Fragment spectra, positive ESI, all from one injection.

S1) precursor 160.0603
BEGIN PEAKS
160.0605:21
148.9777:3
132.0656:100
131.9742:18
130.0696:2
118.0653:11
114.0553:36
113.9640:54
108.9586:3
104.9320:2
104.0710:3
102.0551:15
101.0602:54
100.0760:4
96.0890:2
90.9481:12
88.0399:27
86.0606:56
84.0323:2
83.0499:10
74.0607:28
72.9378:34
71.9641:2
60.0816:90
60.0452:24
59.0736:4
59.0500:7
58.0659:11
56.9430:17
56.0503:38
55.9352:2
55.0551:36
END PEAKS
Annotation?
Best ion formula, uncertain: C6H10NO4+. May be an in-source fragment. Confidence 0.75. Retention 1.4 min.
Annotated peaks: 160.0605: C6H10NO4+ precursor; 132.0656: C5H10NO3+; 114.0553: C5H8NO2+; 102.0551: C4H8NO2+; 101.0602: C5H9O2+; 88.0399: C3H6NO2+; 86.0606: C4H8NO+; 83.0499: C5H7O+; 74.0607: C3H8NO+; 60.0816: C3H10N+; 60.0452: C2H6NO+; 59.0500: C3H7O+; 58.0659: C3H8N+; 56.0503: C3H6N+; 55.0551: C4H7+

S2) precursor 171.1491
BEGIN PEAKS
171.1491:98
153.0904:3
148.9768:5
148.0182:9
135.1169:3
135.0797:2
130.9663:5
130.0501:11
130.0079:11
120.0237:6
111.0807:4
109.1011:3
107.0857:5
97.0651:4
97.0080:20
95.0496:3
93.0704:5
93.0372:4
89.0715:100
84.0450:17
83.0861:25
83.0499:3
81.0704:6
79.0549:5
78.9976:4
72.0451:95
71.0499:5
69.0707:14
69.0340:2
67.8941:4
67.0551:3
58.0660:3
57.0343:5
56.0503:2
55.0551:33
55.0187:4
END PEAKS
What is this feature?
Likely formula C9H18N2O ([M+H]+, ion C9H19N2O+). Confidence 0.90. Retention 1.4 min.
Annotated peaks: 171.1491: C9H19N2O+ precursor; 107.0857: C8H11+; 97.0651: C6H9O+; 93.0704: C7H9+; 89.0715: C3H9N2O+; 84.0450: C4H6NO+; 83.0861: C6H11+; 81.0704: C6H9+; 79.0549: C6H7+; 72.0451: C3H6NO+; 71.0499: C4H7O+; 69.0707: C5H9+; 57.0343: C3H5O+; 55.0551: C4H7+; 55.0187: C3H3O+
Possible structures for C9H18N2O [M+H]+ (probability): 3-Cyclohexyl-1,1-dimethylurea, CN(C)C(=O)NC1CCCCC1: 37%; other: 63%

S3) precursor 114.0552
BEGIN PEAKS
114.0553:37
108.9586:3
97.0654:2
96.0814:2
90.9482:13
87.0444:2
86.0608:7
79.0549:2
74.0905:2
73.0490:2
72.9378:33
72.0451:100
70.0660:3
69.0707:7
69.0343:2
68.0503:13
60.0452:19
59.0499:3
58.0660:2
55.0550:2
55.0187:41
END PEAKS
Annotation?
Composition C5H8NO2+; not identified further. Confidence 1.00. Retention 1.4 min.
Annotated peaks: 114.0553: C5H8NO2+ precursor; 86.0608: C4H8NO+; 72.0451: C3H6NO+; 68.0503: C4H6N+; 60.0452: C2H6NO+; 55.0187: C3H3O+
Possible structures (probability): N-formyl-N-methylprop-2-enamide, C=CC(=O)N(C)C=O as [M+H]+: 6%; N-Acetyl-beta-alanine, CC(=O)NCCC(=O)O as [M+H-H2O]+: 5%; N-ethenyl-N-formylacetamide, C=CN(C=O)C(C)=O as [M+H]+: 3%; Glutarimide, O=C1CCCC(=O)N1 as [M+H]+: 3%; other: 83%

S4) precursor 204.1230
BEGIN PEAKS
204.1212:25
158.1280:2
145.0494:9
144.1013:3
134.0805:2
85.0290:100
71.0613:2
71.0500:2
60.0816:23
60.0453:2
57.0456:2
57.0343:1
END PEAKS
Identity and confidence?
Composition C9H18NO4+; not identified further. Class: Carboxylic acids and derivatives. Confidence 1.00. Retention 1.4 min.
Annotated peaks: 204.1212: C9H18NO4+ precursor; 145.0494: C6H9O4+; 85.0290: C4H5O2+; 60.0816: C3H10N+

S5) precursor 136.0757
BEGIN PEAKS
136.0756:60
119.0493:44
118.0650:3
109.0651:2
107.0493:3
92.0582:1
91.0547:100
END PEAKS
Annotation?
Composition C8H10NO+; not identified further. May be an in-source fragment. Confidence 1.00. Retention 1.4 min.
Annotated peaks: 136.0756: C8H10NO+ precursor; 119.0493: C8H7O+; 91.0547: C7H7+

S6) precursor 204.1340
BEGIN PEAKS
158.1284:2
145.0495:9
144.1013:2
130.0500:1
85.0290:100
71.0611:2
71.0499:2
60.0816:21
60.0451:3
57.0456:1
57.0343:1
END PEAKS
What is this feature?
Best ion formula, uncertain: C8H18N3O3+. Confidence 0.58. Retention 1.4 min.
Annotated peaks: 85.0290: C4H5O2+; 60.0816: C3H10N+

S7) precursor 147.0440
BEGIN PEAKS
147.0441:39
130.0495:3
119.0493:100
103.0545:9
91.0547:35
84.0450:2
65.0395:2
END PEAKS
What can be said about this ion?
Composition C9H7O2+; not identified further. May be an in-source fragment. Confidence 1.00. Retention 1.4 min.
Annotated peaks: 147.0441: C9H7O2+ precursor; 119.0493: C8H7O+; 103.0545: C8H7+; 91.0547: C7H7+

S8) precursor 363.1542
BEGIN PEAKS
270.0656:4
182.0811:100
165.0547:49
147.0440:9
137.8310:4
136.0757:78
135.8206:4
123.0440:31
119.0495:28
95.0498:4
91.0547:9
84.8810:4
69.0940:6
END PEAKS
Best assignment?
Composition C18H23N2O6+; not identified further. Class: Carboxylic acids and derivatives. Confidence 1.00. Retention 1.4 min.
Annotated peaks: 182.0811: C9H12NO3+; 165.0547: C9H9O3+; 147.0440: C9H7O2+; 136.0757: C8H10NO+; 123.0440: C7H7O2+; 119.0495: C8H7O+; 95.0498: C6H7O+; 91.0547: C7H7+

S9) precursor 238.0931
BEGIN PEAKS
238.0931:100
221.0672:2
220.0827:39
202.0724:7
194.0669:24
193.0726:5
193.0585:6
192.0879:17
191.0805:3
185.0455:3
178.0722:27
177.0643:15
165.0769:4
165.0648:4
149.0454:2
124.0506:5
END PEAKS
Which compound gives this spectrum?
Level 2: Biopterin | C9H11N5O3 | [M+H]+ | CC(O)C(O)c1cnc2[nH]c(N)nc(=O)c2n1. Belongs to Organoheterocyclic compounds / Pteridines and derivatives. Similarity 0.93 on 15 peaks. Retention 1.4 min.
Annotated peaks: 238.0931: C9H12N5O3+ precursor; 221.0672: C9H9N4O3+; 220.0827: C9H10N5O2+; 202.0724: C9H8N5O+; 194.0669: C7H8N5O2+; 193.0726: C8H9N4O2+; 192.0879: C8H10N5O+; 185.0455: C9H5N4O+; 178.0722: C7H8N5O+; 177.0643: C7H7N5O+•; 165.0769: C7H9N4O+; 149.0454: C6H5N4O+; 124.0506: C5H6N3O+

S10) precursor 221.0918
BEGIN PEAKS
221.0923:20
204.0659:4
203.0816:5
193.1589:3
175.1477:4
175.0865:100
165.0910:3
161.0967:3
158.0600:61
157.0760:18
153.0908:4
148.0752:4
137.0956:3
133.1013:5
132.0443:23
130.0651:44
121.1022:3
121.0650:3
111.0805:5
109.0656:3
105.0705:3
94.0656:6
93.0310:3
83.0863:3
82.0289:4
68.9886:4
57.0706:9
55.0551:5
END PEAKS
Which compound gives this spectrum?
Likely formula C11H12N2O3 ([M+H]+, ion C11H13N2O3+). Confidence 0.94. Retention 1.5 min.
Annotated peaks: 221.0923: C11H13N2O3+ precursor; 204.0659: C11H10NO3+; 203.0816: C11H11N2O2+; 175.0865: C10H11N2O+; 158.0600: C10H8NO+; 157.0760: C10H9N2+; 133.1013: C10H13+; 132.0443: C8H6NO+; 130.0651: C9H8N+; 111.0805: C7H11O+; 94.0656: C6H8N+; 57.0706: C4H9+; 55.0551: C4H7+
Possible structures for C11H12N2O3 [M+H]+ (probability): Oxindolylalanine, NC(CC1C(=O)Nc2ccccc21)C(=O)O: 37%; O=C(O)C1CC2c3ccccc3NOC2N1: 4%; 2-(3-amino-2-oxo-3,4-dihydro-1H-quinolin-4-yl)acetic acid, NC1C(=O)Nc2ccccc2C1CC(=O)O: 4%; O=C(O)C1CC2(O)c3ccccc3NC2N1: 3%; other: 52%

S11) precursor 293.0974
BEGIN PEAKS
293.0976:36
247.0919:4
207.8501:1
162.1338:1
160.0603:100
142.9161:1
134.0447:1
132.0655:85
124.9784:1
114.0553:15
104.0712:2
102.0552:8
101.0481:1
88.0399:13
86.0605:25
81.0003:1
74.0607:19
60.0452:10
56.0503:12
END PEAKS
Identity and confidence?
EDTA, C10H16N2O8, [M+H]+, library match (level 2). SMILES O=C(O)CN(CCN(CC(=O)O)CC(=O)O)CC(=O)O. Compound class: Carboxylic acids and derivatives. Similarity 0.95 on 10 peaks. Retention 1.5 min.
Annotated peaks: 293.0976: C10H17N2O8+ precursor; 160.0603: C6H10NO4+ (piece *CCN(CC(=O)O)CC(=O)O); 132.0655: C5H10NO3+; 114.0553: C5H8NO2+; 104.0712: C4H10NO2+; 102.0552: C4H8NO2+; 88.0399: C3H6NO2+; 86.0605: C4H8NO+; 74.0607: C3H8NO+; 60.0452: C2H6NO+; 56.0503: C3H6N+

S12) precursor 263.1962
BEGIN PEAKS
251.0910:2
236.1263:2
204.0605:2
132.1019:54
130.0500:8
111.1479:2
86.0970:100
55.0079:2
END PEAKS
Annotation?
Composition C12H27N2O4+; not identified further. Class: Carboxylic acids and derivatives. Confidence 1.00. Retention 1.6 min.
Annotated peaks: 132.1019: C6H14NO2+; 130.0500: C5H8NO3+; 86.0970: C5H12N+

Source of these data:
Organism: Mus musculus
Instrument: Q Exactive
Preparation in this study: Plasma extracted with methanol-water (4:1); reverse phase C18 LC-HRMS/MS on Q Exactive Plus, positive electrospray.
Treatment: prebiotic
Health: healthy
Extract: methanol-water (4:1)
Strain: C57Bl/6j
Method: C18 positive, Q Exactive Plus
Material: blood plasma
Data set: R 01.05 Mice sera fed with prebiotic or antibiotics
Keywords: C57Bl/6, Mice, plasma
